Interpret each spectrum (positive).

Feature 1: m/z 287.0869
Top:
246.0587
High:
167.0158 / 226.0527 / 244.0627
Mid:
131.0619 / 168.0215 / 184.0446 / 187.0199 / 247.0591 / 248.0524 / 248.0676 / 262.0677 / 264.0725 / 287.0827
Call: Composition C12H16FN2O3S+; not identified further. This ion alone may not settle the call. Confidence 0.92. tR 212 s.

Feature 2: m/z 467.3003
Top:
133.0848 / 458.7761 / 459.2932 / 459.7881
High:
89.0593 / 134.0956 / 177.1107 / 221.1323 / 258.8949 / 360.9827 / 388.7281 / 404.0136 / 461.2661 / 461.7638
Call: Unknown. tR 205 s.

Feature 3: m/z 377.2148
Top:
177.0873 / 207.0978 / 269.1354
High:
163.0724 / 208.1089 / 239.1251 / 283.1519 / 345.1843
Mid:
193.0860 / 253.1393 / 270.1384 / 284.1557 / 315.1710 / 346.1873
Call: Level 3: C14H28N6O6 | [M+H]+ | COCN(CO)c1nc(N(COC)COC)nc(N(COC)COC)n1 or isomer. tR 205 s.

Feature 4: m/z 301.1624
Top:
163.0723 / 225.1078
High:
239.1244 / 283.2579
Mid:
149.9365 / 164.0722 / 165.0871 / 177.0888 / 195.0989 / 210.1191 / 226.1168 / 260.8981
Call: Ion C11H21N6O4+, likely [M+H]+ of C11H20N6O4; structure open. Confidence 0.91. tR 180 s.
Chance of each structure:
  COCNc1nc(N(CO)COC)nc(N(CO)COC)n1 as [M+H-H2O]+, p=0.18
  COCNc1nc(NC(C)=O)nc(N(COC)COC)n1 as [M+H]+, p=0.07
  COCN(CO)c1nc(NCO)nc(N(COC)COC)n1 as [M+H-H2O]+, p=0.06
  COCNc1nc(N(C)COC)nc(N(C=O)COC)n1 as [M+H]+, p=0.04
  other, p=0.65

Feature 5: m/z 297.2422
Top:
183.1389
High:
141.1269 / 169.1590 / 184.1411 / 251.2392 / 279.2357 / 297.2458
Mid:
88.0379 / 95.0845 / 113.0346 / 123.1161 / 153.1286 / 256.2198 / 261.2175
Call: Composition C18H33O3+; not identified further. Confidence 0.99. tR 380 s.

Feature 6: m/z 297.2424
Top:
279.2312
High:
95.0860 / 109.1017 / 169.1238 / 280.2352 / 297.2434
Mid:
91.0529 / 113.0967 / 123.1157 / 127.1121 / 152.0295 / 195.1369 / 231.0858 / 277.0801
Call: Composition C18H33O3+; not identified further. Confidence 1.00. tR 377 s.

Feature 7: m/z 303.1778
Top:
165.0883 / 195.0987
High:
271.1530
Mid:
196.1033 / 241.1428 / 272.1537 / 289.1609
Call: Composition C11H23N6O4+; not identified further. Confidence 0.90. tR 164 s.

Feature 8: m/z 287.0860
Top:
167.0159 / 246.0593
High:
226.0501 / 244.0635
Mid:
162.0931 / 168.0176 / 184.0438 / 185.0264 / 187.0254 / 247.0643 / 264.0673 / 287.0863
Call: Composition C12H16FN2O3S+; not identified further. This ion alone may not settle the call. Confidence 0.94. tR 214 s.

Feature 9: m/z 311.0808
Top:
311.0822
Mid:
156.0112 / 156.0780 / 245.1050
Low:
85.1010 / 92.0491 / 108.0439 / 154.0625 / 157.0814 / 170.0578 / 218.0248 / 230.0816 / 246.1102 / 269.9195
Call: [M+H]+, C12H14N4O4S, n1c(OC)cc(NS(=O)(=O)c2ccc(N)cc2)nc1OC, Sulfadimethoxine [level 2]. tR 203 s.

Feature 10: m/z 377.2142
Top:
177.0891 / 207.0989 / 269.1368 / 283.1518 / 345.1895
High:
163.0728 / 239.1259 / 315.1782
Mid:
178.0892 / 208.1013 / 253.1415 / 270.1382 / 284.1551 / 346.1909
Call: Level 3: C14H28N6O6 | [M+H]+ | COCN(CO)c1nc(N(COC)COC)nc(N(COC)COC)n1 or isomer. tR 206 s.

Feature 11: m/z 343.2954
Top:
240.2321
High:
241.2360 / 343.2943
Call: Composition C19H39N2O3+; not identified further. Likely class: Carboxylic acids and derivatives. Confidence 1.00. tR 285 s.

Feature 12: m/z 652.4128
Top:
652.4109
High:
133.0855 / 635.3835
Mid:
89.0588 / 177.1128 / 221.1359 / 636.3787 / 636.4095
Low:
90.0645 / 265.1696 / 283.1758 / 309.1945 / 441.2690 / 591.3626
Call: Composition C28H62NO15+; not identified further. Likely class: Organooxygen compounds. Confidence 0.98. tR 181 s.

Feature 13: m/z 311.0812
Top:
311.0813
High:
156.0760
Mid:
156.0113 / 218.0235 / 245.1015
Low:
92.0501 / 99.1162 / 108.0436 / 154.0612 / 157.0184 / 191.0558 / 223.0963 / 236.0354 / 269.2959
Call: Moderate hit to Sulfadimethoxine, COc1cc(NS(=O)(=O)c2ccc(N)cc2)nc(OC)n1; C12H14N4O4S as [M+H]+. The formula is firmer than the structure. The spectrum does not separate it from Sulfadoxine (COc1ncnc(NS(=O)(=O)c2ccc(N)cc2)c1OC). tR 202 s.

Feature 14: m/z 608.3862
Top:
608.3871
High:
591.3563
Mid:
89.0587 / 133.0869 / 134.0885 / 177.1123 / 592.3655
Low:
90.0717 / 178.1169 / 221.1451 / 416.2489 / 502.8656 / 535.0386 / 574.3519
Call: C26H54O14, seen as [M+NH4]+; assigned to HO-PEG13-OH, OCCOCCOCCOCCOCCOCCOCCOCCOCCOCCOCCOCCOCCO. Confidence 1.00. tR 180 s.
Chance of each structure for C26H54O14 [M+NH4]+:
  HO-PEG13-OH, OCCOCCOCCOCCOCCOCCOCCOCCOCCOCCOCCOCCOCCO, p=1.00
  other, p=0.00

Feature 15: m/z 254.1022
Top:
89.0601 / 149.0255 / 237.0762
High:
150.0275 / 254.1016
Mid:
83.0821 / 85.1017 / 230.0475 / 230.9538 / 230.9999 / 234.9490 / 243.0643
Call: Composition C12H16NO5+; not identified further. Confidence 0.99. tR 211 s.

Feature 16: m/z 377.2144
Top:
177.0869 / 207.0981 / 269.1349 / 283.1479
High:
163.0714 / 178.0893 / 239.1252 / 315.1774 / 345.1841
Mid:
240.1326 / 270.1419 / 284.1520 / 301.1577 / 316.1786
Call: [M+H]+ of C14H28N6O6; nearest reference COCN(CO)c1nc(N(COC)COC)nc(N(COC)COC)n1, or a close isomer. tR 209 s.

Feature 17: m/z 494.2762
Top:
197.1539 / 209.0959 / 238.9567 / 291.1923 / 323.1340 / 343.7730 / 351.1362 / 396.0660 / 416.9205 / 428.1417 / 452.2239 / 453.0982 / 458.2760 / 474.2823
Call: Not annotated. tR 362 s.

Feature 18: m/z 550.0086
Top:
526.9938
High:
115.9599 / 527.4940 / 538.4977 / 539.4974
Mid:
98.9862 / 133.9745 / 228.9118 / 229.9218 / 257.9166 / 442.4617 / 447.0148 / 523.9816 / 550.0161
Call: Unknown. tR 231 s.

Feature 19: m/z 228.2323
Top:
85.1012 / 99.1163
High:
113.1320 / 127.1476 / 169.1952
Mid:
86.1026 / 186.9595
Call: Composition C14H30NO+; not identified further. Confidence 1.00. tR 391 s.

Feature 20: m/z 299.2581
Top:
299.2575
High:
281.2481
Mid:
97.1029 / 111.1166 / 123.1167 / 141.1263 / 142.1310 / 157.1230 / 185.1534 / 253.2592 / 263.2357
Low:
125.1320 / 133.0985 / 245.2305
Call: Composition C18H35O3+; not identified further. Confidence 1.00. tR 395 s.

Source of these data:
Sample origin: Homo sapiens
MS platform: maXis
Preparation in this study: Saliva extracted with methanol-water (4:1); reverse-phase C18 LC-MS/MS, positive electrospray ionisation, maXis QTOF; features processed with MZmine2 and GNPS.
Clinical group: severe dental caries
Material: saliva
Dentition stage: Mixed
Extract: methanol-water (4:1)
Method: C18 reverse phase, ESI positive, maXis
Dataset: Children Saliva
